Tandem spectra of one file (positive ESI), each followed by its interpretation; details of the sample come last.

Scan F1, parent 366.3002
81.0701:55[C6H9+] 93.0700:28[C7H9+] 95.0857:58[C7H11+] 107.0858:35[C8H11+] 109.1013:53[C8H13+] 119.0855:29[C9H11+] 121.1013:46[C9H13+] 123.1169:27[C9H15+] 133.1013:44 135.1169:47[C10H15+] 140.1070:38[C8H14NO+] 147.1169:28[C11H15+] 149.1328:29[C11H17+] 163.1483:33[C12H19+] 189.1637:90[C14H21+] 191.1794:31[C14H23+] 248.2010:100[C16H26NO+] 271.2416:69[C20H31+ loss of C2H9NO3] 310.2385:32[C18H32NO3+ loss of C4H8] 330.2798:26[C22H36NO+ loss of 2 H2O] 331.2629:33[C22H35O2+ loss of H2O + NH3] 349.2758:35
C22H40NO3+; most likely C22H39NO3 as [M+H]+. No structure assigned. Confidence 0.83. Elutes at 642 s.

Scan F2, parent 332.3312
91.0543:37[C7H7+] 119.0856:3[C9H11+] 149.0961:1 195.1383:1 201.1274:1 240.2688:24[C16H34N+ loss of C7H8] 269.1914:1 297.1850:1 314.2487:1 315.1956:1 332.3314:100[C23H42N+ (precursor)]
Benzyl-dimethyl-tetradecylammonium, CCCCCCCCCCCCCC[N+](C)(C)Cc1ccccc1 or a close isomer (C23H42N, [M]+). Likely class: Benzene and substituted derivatives. Confidence 0.98. Elutes at 611 s.
Structure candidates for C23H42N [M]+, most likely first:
  Benzyl-dimethyl-tetradecylammonium, CCCCCCCCCCCCCC[N+](C)(C)Cc1ccccc1, p=98%
  not listed, p=2%

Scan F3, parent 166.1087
83.0242:4 84.0276:3 84.0445:2 84.0557:1 124.0872:12[C6H10N3+ loss of CH2N2] 125.0823:100[C5H9N4+ loss of C2H3N] 149.0823:17[C7H9N4+ loss of NH3] 166.1091:31[C7H12N5+ (precursor)]
Ion formula C7H12N5+; adduct and structure open. Confidence 1.00. Elutes at 662 s.

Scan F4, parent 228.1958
81.0702:37[C6H9+] 83.0857:36[C6H11+] 93.0700:13[C7H9+] 95.0856:100[C7H11+] 97.1012:23[C7H13+] 105.0700:11[C8H9+] 107.0857:12[C8H11+] 109.1012:73[C8H13+] 111.0804:9[C7H11O+] 119.0857:23[C9H11+] 119.9753:11 123.1169:9[C9H15+] 133.1010:23 135.1167:9[C10H15+ loss of C3H11NO2] 137.0963:12 147.1167:17[C11H15+ loss of C2H11NO2] 149.1325:10[C11H17+ loss of C2H9NO2] 151.1480:15[C11H19+ loss of C2H7NO2] 163.9648:18 175.1481:75[C13H19+ loss of 2 H2O + NH3] 193.1590:33[C13H21O+ loss of H2O + NH3] 228.1969:15[C13H26NO2+ (precursor)]
Ion formula C13H26NO2+; adduct and structure open. Likely class: Fatty Acyls. Confidence 1.00. Elutes at 669 s.

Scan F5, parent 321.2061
81.0701:2 85.0650:3 95.0492:2 95.0856:4 97.0285:8[C5H5O2+] 107.0855:3 109.1012:2 121.1012:2 123.0806:2 135.0804:2 137.0598:3 163.0754:3 177.1274:2 179.1069:3 191.1431:11[C13H19O+] 205.1225:7[C13H17O2+] 219.1382:100[C14H19O2+] 283.3193:2 289.1804:5[C18H25O3+ loss of CH4O] 303.1961:6[C19H27O3+ loss of H2O] 303.2321:2 321.2068:30[C19H29O4+ (precursor)]
C19H29O4+; most likely C19H28O4 as [M+H]+. No structure assigned. Confidence 0.71. Elutes at 599 s.

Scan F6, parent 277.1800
81.0701:12[C6H9+] 93.0696:11[C7H9+] 95.0856:14[C7H11+] 107.0856:11[C8H11+] 109.1012:11[C8H13+] 111.0442:18[C6H7O2+] 119.0857:11[C9H11+] 121.1013:11[C9H13+] 151.1121:14[C10H15O+] 161.0962:91[C11H13O+] 163.0753:14[C10H11O2+] 165.0548:48[C9H9O3+] 175.1117:28[C12H15O+] 179.1068:30[C11H15O2+ loss of C6H10O] 199.1479:13[C15H19+ loss of C2H6O3] 203.1067:59[C13H15O2+ loss of C4H10O] 217.1590:14[C15H21O+ loss of C2H4O2] 219.1383:13[C14H19O2+ loss of C3H6O] 221.1172:100[C13H17O3+ loss of C4H8] 245.1542:15[C16H21O2+ loss of CH4O] 259.2062:15 277.1802:31[C17H25O3+ (precursor)]
Ion formula C17H25O3+; adduct and structure open. Confidence 1.00. Elutes at 619 s.

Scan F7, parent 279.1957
81.0701:15[C6H9+] 95.0856:19[C7H11+] 105.0699:19[C8H9+] 107.0857:18[C8H11+] 109.1015:17[C8H13+] 121.1012:17[C9H13+] 135.1168:13[C10H15+] 143.0857:49[C11H11+] 145.1013:15[C11H13+] 149.0235:45 151.1121:14[C10H15O+] 159.1173:24[C12H15+] 163.1122:22[C11H15O+] 201.1640:33[C15H21+ loss of C2H6O3] 205.1225:94[C13H17O2+ loss of C4H10O] 219.1403:26 219.1746:100[C15H23O+ loss of C2H4O2] 247.1333:38 247.1697:92[C16H23O2+ loss of CH4O] 261.1869:17 261.2216:12 279.1958:89[C17H27O3+ (precursor)]
Ion formula C17H27O3+; adduct and structure open. Confidence 1.00. Elutes at 608 s.

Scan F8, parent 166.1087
83.0242:5 84.0276:3 84.0446:3 84.0557:1 124.0871:17[C6H10N3+ loss of CH2N2] 125.0823:100[C5H9N4+ loss of C2H3N] 149.0822:18[C7H9N4+ loss of NH3] 166.1090:32[C7H12N5+ (precursor)]
Ion formula C7H12N5+; adduct and structure open. Confidence 1.00. Elutes at 651 s.

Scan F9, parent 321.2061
81.0701:20[C6H9+] 83.0858:9[C6H11+] 85.0649:8[C5H9O+] 93.0698:14[C7H9+] 95.0857:22[C7H11+] 105.0700:9[C8H9+] 107.0856:18[C8H11+] 109.1013:21[C8H13+] 119.0854:9[C9H11+] 121.1011:18[C9H13+] 123.1170:14[C9H15+] 133.1014:11 135.1168:15[C10H15+] 145.1010:8[C11H13+] 147.1173:9[C11H15+] 149.1327:20[C11H17+] 159.1165:8[C12H15+] 205.1221:10[C13H17O2+] 219.1381:100[C14H19O2+] 303.1954:14[C19H27O3+ loss of H2O] 303.2321:30 321.2054:16[C19H29O4+ (precursor)]
Ion formula C19H29O4+; adduct and structure open. Confidence 1.00. Elutes at 612 s.

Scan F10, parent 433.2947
81.0701:9[C6H9+] 83.0493:21[C5H7O+] 93.0698:8[C7H9+] 95.0855:10[C7H11+] 97.0648:11[C6H9O+] 105.0700:4[C8H9+] 107.0854:7[C8H11+] 109.1012:7[C8H13+] 119.0857:8[C9H11+] 121.1013:6[C9H13+] 125.0599:13[C7H9O2+] 133.1016:9 135.1167:10[C10H15+] 143.0704:100[C7H11O3+] 145.1009:5[C11H13+] 147.1169:5[C11H15+] 157.1016:6[C12H13+] 161.1321:5[C12H17+] 175.1483:9[C13H19+] 185.1328:4[C14H17+] 291.2321:6[C19H31O2+] 433.2957:9[C26H41O5+ (precursor)]
Ion formula C26H41O5+; adduct and structure open. Confidence 1.00. Elutes at 641 s.

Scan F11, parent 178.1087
81.0447:2 93.0447:2 95.0604:34[C5H7N2+ loss of C3H5N3] 96.0557:31[C4H6N3+ loss of C4H6N2] 109.0763:3 110.0714:23[C5H8N3+ loss of C3H4N2] 120.0558:15[C6H6N3+ loss of C2H6N2] 122.0709:6[C6H8N3+ loss of C2H4N2] 124.0871:13[C6H10N3+ loss of C2H2N2] 134.0718:3 135.0667:3 136.0870:23[C7H10N3+ loss of CH2N2] 137.0823:100[C6H9N4+ loss of C2H3N] 149.0821:3 151.0979:18[C7H11N4+ loss of HCN] 161.0823:66[C8H9N4+ loss of NH3] 178.1087:62[C8H12N5+ (precursor)]
Ion formula C8H12N5+; adduct and structure open. Confidence 1.00. Elutes at 664 s.

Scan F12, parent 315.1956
81.0701:12[C6H9+] 85.0650:15[C5H9O+] 95.0856:10[C7H11+] 107.0855:19[C8H11+] 109.1012:25[C8H13+] 145.1011:13[C11H13+] 151.0755:11[C9H11O2+] 157.1014:10[C12H13+] 159.1168:10[C12H15+] 171.1169:11[C13H15+] 185.0962:22[C13H13O+] 191.1431:11[C13H19O+] 199.1117:13[C14H15O+] 227.1069:13[C15H15O2+ loss of C5H12O] 239.1432:34[C17H19O+ loss of C3H8O2] 255.1376:12[C17H19O2+ loss of C3H8O] 255.1742:11[C18H23O+ loss of C2H4O2] 257.1539:17[C17H21O2+ loss of C3H6O] 269.1900:15[C19H25O+ loss of CH2O2] 279.1745:21[C20H23O+ loss of 2 H2O] 297.1843:28[C20H25O2+ loss of H2O] 315.1949:100[C20H27O3+ (precursor)]
Ion formula C20H27O3+; adduct and structure open. Confidence 1.00. Elutes at 600 s.

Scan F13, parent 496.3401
81.0701:1 86.0966:17[C5H12N+] 95.0856:1 102.0549:1 104.1071:86[C5H14NO+] 109.1014:1 124.9999:6[C2H6O4P+] 184.0735:100[C5H15NO4P+] 258.1106:1 313.2745:3 461.2735:1 478.3297:10[C24H49NO6P+ loss of H2O] 496.3406:22[C24H51NO7P+ (precursor)]
Level 3: LPC 16:0 | C24H50NO7P | [M+H]+. Elutes at 606 s.

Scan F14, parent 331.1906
81.0701:23[C6H9+] 93.0700:19[C7H9+] 95.0492:15[C6H7O+] 95.0857:17[C7H11+] 105.0701:17[C8H9+] 107.0856:15[C8H11+] 109.0648:14[C7H9O+] 109.1012:36[C8H13+] 119.0855:24[C9H11+] 121.1013:16[C9H13+] 123.1168:17[C9H15+] 133.1013:20 145.1011:16[C11H13+] 147.0806:28[C10H11O+] 149.0600:31[C9H9O2+] 151.1118:14[C10H15O+] 161.0962:14[C11H13O+] 191.1071:21[C12H15O2+] 205.1225:18[C13H17O2+] 271.1697:100[C18H23O2+ loss of C2H4O2] 313.2168:20 331.1885:20[C20H27O4+ (precursor)]
Ion formula C20H27O4+; adduct and structure open. Confidence 1.00. Elutes at 620 s.

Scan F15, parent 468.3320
81.0699:8[C6H9+] 83.0494:14[C5H7O+] 89.0599:14 95.0854:12[C7H11+] 109.1012:9[C8H13+] 121.1012:10[C9H13+] 125.0594:15[C7H9O2+] 133.0860:9 133.1012:8 135.1167:15[C10H15+] 143.0703:100[C7H11O3+] 161.1328:8[C12H17+] 175.1483:11[C13H19+] 199.1483:9[C15H19+] 203.1431:14[C14H19O+] 273.2204:7 283.1756:9 315.1372:6 315.1761:8 315.2114:7 335.2008:6 433.2958:52[C26H41O5+ loss of H2O + NH3]
C26H46NO6+; most likely C26H42O6 as [M+NH4]+. No structure assigned. Confidence 0.96. Elutes at 648 s.

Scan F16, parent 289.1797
81.0701:4[C6H9+] 107.0857:4[C8H11+] 109.1012:3[C8H13+] 119.0858:4[C9H11+] 121.1011:4[C9H13+] 123.1169:3[C9H15+] 135.0804:4[C9H11O+] 145.1013:4[C11H13+] 159.1170:5[C12H15+] 161.1325:11[C12H17+] 163.1113:4[C11H15O+] 173.0966:4[C12H13O+] 173.1332:4[C13H17+] 191.1432:5[C13H19O+ loss of C5H6O2] 201.1642:4[C15H21+ loss of C3H4O3] 219.1015:7[C13H15O3+ loss of C5H10] 229.1590:16[C16H21O+ loss of C2H4O2] 233.1173:4[C14H17O3+ loss of C4H8] 247.1693:12[C16H23O2+ loss of C2H2O] 271.1699:6[C18H23O2+ loss of H2O] 271.2049:4 289.1806:100[C18H25O3+ (precursor)]
Ion formula C18H25O3+; adduct and structure open. Confidence 1.00. Elutes at 630 s.

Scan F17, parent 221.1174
105.0700:2 119.0857:1 121.0647:1 123.0439:2 123.0805:1 133.1012:4 137.0598:15[C8H9O2+ loss of C5H8O] 147.1171:1 151.0754:2 161.0963:59[C11H13O+ loss of C2H4O2] 165.0549:100[C9H9O3+ loss of C4H8] 175.1120:15[C12H15O+ loss of CH2O2] 179.1068:70[C11H15O2+ loss of C2H2O] 193.1227:5[C12H17O2+ loss of CO] 203.1068:14[C13H15O2+ loss of H2O] 221.1175:93[C13H17O3+ (precursor)]
Ion formula C13H17O3+; adduct and structure open. Confidence 1.00. Elutes at 619 s.

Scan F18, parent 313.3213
81.0701:2 91.0545:4[C7H7+] 93.0700:2[C7H9+] 95.0855:2[C7H11+] 99.0443:3 105.0700:2 109.1012:2[C8H13+] 119.0858:3[C9H11+] 121.1012:2 142.1592:40[C9H20N+] 145.1012:2 147.1169:2 149.0965:3 159.0805:2 159.1170:2 161.0599:2 165.0920:3 172.1698:55[C10H22NO+] 175.1115:2 193.0866:4 253.1591:3 313.3216:100[C19H41N2O+ (precursor)]
C19H41N2O+; most likely C19H40N2O as [M+H]+. No structure assigned. Likely class: Carboxylic acids and derivatives. Confidence 0.94. Elutes at 629 s.

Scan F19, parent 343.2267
81.0699:7[C6H9+] 95.0856:9[C7H11+] 107.0858:6[C8H11+] 111.0804:15[C7H11O+] 119.0855:10[C9H11+] 121.1009:7[C9H13+] 123.0804:25[C8H11O+] 131.0855:8[C10H11+] 139.0025:29 157.0132:33 187.1487:9[C14H19+] 197.1325:33[C15H17+] 203.1428:31[C14H19O+] 209.1335:7[C16H17+] 215.1436:43[C15H19O+] 227.1423:16[C16H19O+] 233.1540:59[C15H21O2+] 245.1537:10[C16H21O2+ loss of C6H10O] 307.2061:14[C22H27O+ loss of 2 H2O] 313.2163:17[C21H29O2+ loss of CH2O] 325.2166:100[C22H29O2+ loss of H2O] 343.2271:54[C22H31O3+ (precursor)]
Ion formula C22H31O3+; adduct and structure open. Confidence 1.00. Elutes at 640 s.

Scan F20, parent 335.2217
79.0545:6[C6H7+] 81.0701:5[C6H9+] 93.0700:9[C7H9+] 95.0856:6[C7H11+] 97.0650:6[C6H9O+] 107.0856:10[C8H11+] 109.1012:4[C8H13+] 121.1013:4[C9H13+] 135.1169:25[C10H15+] 137.0963:6[C9H13O+] 149.0962:14[C10H13O+] 153.1275:10[C10H17O+] 163.0755:67[C10H11O2+] 163.1117:4[C11H15O+] 175.1119:20[C12H15O+] 191.1068:7[C12H15O2+] 199.1326:5[C11H19O3+] 217.1435:14[C11H21O4+] 261.1852:81[C17H25O2+ loss of C3H6O2] 289.2165:12[C19H29O2+ loss of CH2O2] 317.2116:100[C20H29O3+ loss of H2O] 335.2249:9[C20H31O4+ (precursor)]
Ion formula C20H31O4+; adduct and structure open. Confidence 1.00. Elutes at 632 s.

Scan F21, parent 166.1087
83.0242:5 84.0276:3 84.0446:2 84.0559:1 124.0871:13[C6H10N3+ loss of CH2N2] 125.0823:100[C5H9N4+ loss of C2H3N] 149.0822:18[C7H9N4+ loss of NH3] 166.1090:33[C7H12N5+ (precursor)]
Ion formula C7H12N5+; adduct and structure open. Confidence 1.00. Elutes at 668 s.

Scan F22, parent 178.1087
81.0449:2 83.0604:2 93.0446:2 95.0604:32[C5H7N2+ loss of C3H5N3] 96.0557:32[C4H6N3+ loss of C4H6N2] 98.0715:3 105.9375:2 109.0757:2 110.0713:20[C5H8N3+ loss of C3H4N2] 120.0556:14[C6H6N3+ loss of C2H6N2] 122.0715:4[C6H8N3+ loss of C2H4N2] 124.0869:10[C6H10N3+ loss of C2H2N2] 134.0716:3 135.0669:3 136.0872:22[C7H10N3+ loss of CH2N2] 137.0823:100[C6H9N4+ loss of C2H3N] 138.0667:3 138.0907:2 151.0976:14[C7H11N4+ loss of HCN] 161.0823:63[C8H9N4+ loss of NH3] 163.0848:2 178.1087:74[C8H12N5+ (precursor)]
Ion formula C8H12N5+; adduct and structure open. Confidence 1.00. Elutes at 672 s.

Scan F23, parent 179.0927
95.0605:23[C5H7N2+ loss of C3H4N2O] 96.0556:2 97.0398:16[C4H5N2O+ loss of C4H6N2] 110.0717:4 115.0501:1 120.0556:3 122.0712:3 136.0869:2 137.0823:100[C6H9N4+ loss of C2H2O] 138.0659:4 138.0860:2 138.1026:2 161.0823:3 162.0868:1 162.1029:1 179.0931:20[C8H11N4O+ (precursor)]
Ion formula C8H11N4O+; adduct and structure open. Confidence 1.00. Elutes at 656 s.

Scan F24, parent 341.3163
130.1592:2 142.1592:35[C9H20N+] 158.1542:1 170.1541:36[C10H20NO+] 172.1697:42[C10H22NO+] 184.1698:4[C11H22NO+] 212.1647:85[C12H22NO2+] 313.3216:100[C19H41N2O+ loss of CO] 341.3165:13[C20H41N2O2+ (precursor)]
Ion formula C20H41N2O2+; adduct and structure open. Confidence 1.00. Elutes at 629 s.

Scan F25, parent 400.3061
83.0857:4[C6H11+] 89.0598:34 93.0700:7[C7H9+] 98.9843:5 121.0649:51[C8H9O+] 133.0860:19 147.0806:5[C10H11O+] 149.1326:4 165.0912:37[C10H13O2+] 166.1593:5[C11H20N+] 177.1123:4 183.1018:3 199.0732:10 200.0766:6 209.1174:9[C12H17O3+] 212.1647:24[C12H22NO2+] 226.1804:3 233.1901:5 271.1543:100[C14H23O5+] 277.2165:4 300.1654:4 383.2797:10[C22H39O5+ loss of NH3]
Ion formula C22H42NO5+; adduct and structure open. Confidence 1.00. Elutes at 620 s.

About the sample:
Source given for the study: Ocean Environmental Samples
MS platform: Q Exactive
Method: Q Exactive LC-MS
Project: 220420 PlumesBlooms EnvMetabOrbi
